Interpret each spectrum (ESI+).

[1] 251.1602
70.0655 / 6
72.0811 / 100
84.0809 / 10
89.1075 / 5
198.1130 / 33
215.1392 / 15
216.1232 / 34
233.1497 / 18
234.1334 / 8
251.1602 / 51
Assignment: Likely formula C10H22N2O5 ([M+H]+, ion C10H23N2O5+). (p = 0.99). Eluted at 12 s.
Annotated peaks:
70.0655: C4H8N+
72.0811: C4H10N+
84.0809: C5H10N+
89.1075: C4H13N2+
198.1130: C10H16NO3+ loss of 2 H2O + NH3
215.1392: C10H19N2O3+ loss of 2 H2O
216.1232: C10H18NO4+ loss of H2O + NH3
233.1497: C10H21N2O4+ loss of H2O
234.1334: C10H20NO5+ loss of NH3
251.1602: C10H23N2O5+ precursor
Chance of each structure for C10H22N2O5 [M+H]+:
NCCCCNCC(=O)C(O)C(O)C(O)CO (in silico) (5%)
NCCCCNC1C(O)OC(CO)C(O)C1O (in silico) (4%)
NCCCCNCC1(O)OC(CO)C(O)C1O (in silico) (4%)
NCCCCNC(C=O)C(O)C(O)C(O)CO (in silico) (3%)
not listed (84%)

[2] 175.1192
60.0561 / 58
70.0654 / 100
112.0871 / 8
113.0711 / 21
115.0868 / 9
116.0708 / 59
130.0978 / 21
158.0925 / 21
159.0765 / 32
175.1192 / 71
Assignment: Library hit: Arginine; C6H14N4O2; [M+H]+; C(CNC(=N)N)CC(N)C(=O)O. Eluted at 14 s.
Annotated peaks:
70.0654: C4H8N+
112.0871: C5H10N3+ loss of CH5NO2
113.0711: C5H9N2O+ loss of CH6N2O
115.0868: C5H11N2O+ loss of CH4N2O
116.0708: C5H10NO2+ (*CCCC(N)C(=O)O)
130.0978: C5H12N3O+ loss of CH3NO
158.0925: C6H12N3O2+ loss of NH3
175.1192: C6H15N4O2+ precursor

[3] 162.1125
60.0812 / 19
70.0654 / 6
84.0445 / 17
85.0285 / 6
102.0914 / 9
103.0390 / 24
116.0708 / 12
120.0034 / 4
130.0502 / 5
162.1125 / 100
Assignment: The ion is C7H16NO3+. Likely class: Organonitrogen compounds. (p = 1.00). Eluted at 15 s.
Annotated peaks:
60.0812: C3H10N+
70.0654: C4H8N+ loss of C3H8O3
84.0445: C4H6NO+ loss of C3H10O2
85.0285: C4H5O2+ loss of C3H11NO
102.0914: C5H12NO+ loss of C2H4O2
103.0390: C4H7O3+ loss of C3H9N
116.0708: C5H10NO2+ loss of C2H6O
162.1125: C7H16NO3+ precursor

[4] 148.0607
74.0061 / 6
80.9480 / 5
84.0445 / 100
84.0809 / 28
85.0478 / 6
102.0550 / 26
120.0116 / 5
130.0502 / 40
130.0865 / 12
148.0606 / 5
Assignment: [M+H]+ of C5H9NO4: glutamic acid, NC(CCC(=O)O)C(=O)O. (p = 0.98). Eluted at 16 s.
Annotated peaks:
84.0445: C4H6NO+ loss of CH2O2 + H2O
102.0550: C4H8NO2+ loss of CH2O2
130.0502: C5H8NO3+ loss of H2O
148.0606: C5H10NO4+ precursor
Chance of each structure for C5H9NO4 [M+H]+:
glutamic acid, NC(CCC(=O)O)C(=O)O (98%)
not listed (2%)

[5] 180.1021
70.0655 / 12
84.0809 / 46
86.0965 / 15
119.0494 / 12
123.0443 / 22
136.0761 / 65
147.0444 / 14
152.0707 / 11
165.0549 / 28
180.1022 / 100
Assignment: The ion is C10H14NO2+. (p = 1.00). Eluted at 17 s.
Annotated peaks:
70.0655: C4H8N+
84.0809: C5H10N+ loss of C5H4O2
119.0494: C8H7O+ loss of C2H7NO
123.0443: C7H7O2+ loss of C3H7N
136.0761: C8H10NO+ loss of C2H4O
152.0707: C8H10NO2+ loss of C2H4
180.1022: C10H14NO2+ precursor
Chance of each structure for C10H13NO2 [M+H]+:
fusaric acid, CCCCc1ccc(C(=O)O)nc1 (6%)
CC(O)=C1CC(=O)C2=C1CCCN2 (5%)
not listed (89%)

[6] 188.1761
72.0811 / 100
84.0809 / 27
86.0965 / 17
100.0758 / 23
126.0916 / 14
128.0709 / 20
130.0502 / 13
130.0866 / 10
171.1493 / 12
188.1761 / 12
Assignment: Likely formula C9H21N3O ([M+H]+, ion C9H22N3O+). (p = 0.88). Eluted at 18 s.
Annotated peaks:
72.0811: C4H10N+
84.0809: C5H10N+
86.0965: C5H12N+
100.0758: C5H10NO+ loss of C4H12N2
171.1493: C9H19N2O+ loss of NH3
188.1761: C9H22N3O+ precursor
Chance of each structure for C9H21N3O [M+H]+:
N1-Acetylspermidine, CC(=O)NCCCNCCCCN (17%)
not listed (83%)

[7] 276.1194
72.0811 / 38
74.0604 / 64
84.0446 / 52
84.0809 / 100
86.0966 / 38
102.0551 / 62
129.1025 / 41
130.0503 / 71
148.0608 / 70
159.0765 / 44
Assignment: The ion is C10H18N3O6+. (p = 0.99). Eluted at 19 s.
Annotated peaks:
72.0811: C4H10N+
74.0604: C3H8NO+
84.0446: C4H6NO+
84.0809: C5H10N+
86.0966: C5H12N+
102.0551: C4H8NO2+
129.1025: C6H13N2O+
130.0503: C5H8NO3+
148.0608: C5H10NO4+
159.0765: C6H11N2O3+

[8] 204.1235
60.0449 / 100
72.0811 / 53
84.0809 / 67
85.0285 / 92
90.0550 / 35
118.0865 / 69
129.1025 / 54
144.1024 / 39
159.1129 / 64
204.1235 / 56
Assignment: Level 4: C9H18NO4+. Eluted at 19 s.
Annotated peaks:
60.0449: C2H6NO+
72.0811: C4H10N+
84.0809: C5H10N+
85.0285: C4H5O2+
90.0550: C3H8NO2+
118.0865: C5H12NO2+ loss of C4H6O2
144.1024: C7H14NO2+ loss of C2H4O2
204.1235: C9H18NO4+ precursor

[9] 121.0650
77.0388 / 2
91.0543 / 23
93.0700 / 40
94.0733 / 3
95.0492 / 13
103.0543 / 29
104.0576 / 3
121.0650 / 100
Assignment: The ion is C8H9O+. (p = 1.00). Eluted at 21 s.
Annotated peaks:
77.0388: C6H5+ loss of C2H4O
91.0543: C7H7+ loss of CH2O
93.0700: C7H9+ loss of CO
95.0492: C6H7O+ loss of C2H2
103.0543: C8H7+ loss of H2O
121.0650: C8H9O+ precursor

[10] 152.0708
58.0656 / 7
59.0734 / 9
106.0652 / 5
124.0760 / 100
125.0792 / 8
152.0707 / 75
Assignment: Likely formula C8H9NO2 ([M+H]+, ion C8H10NO2+). (p = 0.95). Eluted at 22 s.
Annotated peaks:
106.0652: C7H8N+ loss of CH2O2
124.0760: C7H10NO+ loss of CO
152.0707: C8H10NO2+ precursor

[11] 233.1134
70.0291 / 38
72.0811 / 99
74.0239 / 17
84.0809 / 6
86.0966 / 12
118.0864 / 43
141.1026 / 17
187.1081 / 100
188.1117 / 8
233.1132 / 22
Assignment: The ion is C9H17N2O5+. (p = 1.00). Eluted at 23 s.
Annotated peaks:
70.0291: C3H4NO+
72.0811: C4H10N+
74.0239: C2H4NO2+
84.0809: C5H10N+
86.0966: C5H12N+
118.0864: C5H12NO2+
141.1026: C7H13N2O+ loss of C2H4O4
187.1081: C8H15N2O3+ loss of CH2O2
233.1132: C9H17N2O5+ precursor

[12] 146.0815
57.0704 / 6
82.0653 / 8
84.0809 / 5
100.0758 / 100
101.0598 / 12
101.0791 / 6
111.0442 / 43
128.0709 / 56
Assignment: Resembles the [M+H]+ spectrum of adipic acid (O=C(O)CCCCC(=O)O, m/z 147.0652); the precursor differs by +HN -O. Formula C6H11NO3, [M+H]+. Probably O replaced by NH (such as acid to amide); the site is not known. The link is tentative. Eluted at 24 s.
Annotated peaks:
82.0653: C5H8N+ loss of CH2O2 + H2O
100.0758: C5H10NO+ loss of CH2O2
101.0598: C5H9O2+ loss of CH3NO
111.0442: C6H7O2+ loss of H2O + NH3
128.0709: C6H10NO2+ loss of H2O

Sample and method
Source: Mus musculus
Instrument: Q Exactive
Material: feces
Treatment: mono-colonized with Enterococcus faecalis
Title: Mono-Colonized GF Reporter Mice
MassIVE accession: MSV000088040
